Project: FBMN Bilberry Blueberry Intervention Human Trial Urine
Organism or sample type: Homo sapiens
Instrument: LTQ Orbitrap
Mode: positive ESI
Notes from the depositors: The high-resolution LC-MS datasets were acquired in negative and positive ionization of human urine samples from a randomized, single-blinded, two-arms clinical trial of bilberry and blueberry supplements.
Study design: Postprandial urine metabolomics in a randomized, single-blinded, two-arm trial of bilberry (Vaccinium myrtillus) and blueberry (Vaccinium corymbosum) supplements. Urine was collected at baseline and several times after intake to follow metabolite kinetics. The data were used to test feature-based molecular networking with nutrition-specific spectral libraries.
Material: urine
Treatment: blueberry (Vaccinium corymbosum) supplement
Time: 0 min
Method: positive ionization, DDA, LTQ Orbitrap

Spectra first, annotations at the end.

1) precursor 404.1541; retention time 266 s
128.8375 10
143.0209 14
193.0854 66 C11H13O3+
211.0960 86 C11H15O4+
262.7572 11
341.3345 22
341.3705 26
351.1086 18
369.1184 18 C17H21O9+ (loss of H2O + NH3)
387.1274 100 C17H23O10+ (loss of NH3)
2) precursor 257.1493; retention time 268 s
84.0439 6 C4H6NO+
101.0704 11 C4H9N2O+
111.0800 81 C7H11O+
128.1066 5 C7H14NO+
129.0653 58 C5H9N2O2+
130.0493 9 C5H8NO3+
147.0759 22 C5H11N2O3+
211.1434 5 C11H19N2O2+ (loss of CH2O2)
239.1384 42 C12H19N2O3+ (loss of H2O)
240.1222 100 C12H18NO4+ (loss of NH3)
3) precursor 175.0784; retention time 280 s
61.0102 6 C2H5S+
69.0695 46 C5H9+
73.0644 4 C4H9O+
87.0259 9 C4H7S+ (loss of C4H8O2)
97.0643 12 C6H9O+ (loss of C2H6OS)
101.0416 5 C5H9S+ (loss of C3H6O2)
115.0749 100 C6H11O2+ (loss of C2H4S)
129.0365 10 C6H9OS+ (loss of C2H6O)

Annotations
1 (404.1541): The ion is C17H26NO10+. Confidence 0.93.
2 (257.1493): C12H21N2O4+; most likely C12H20N2O4 as [M+H]+. No structure assigned. Confidence 0.91.
3 (175.0784): The ion is C8H15O2S+.
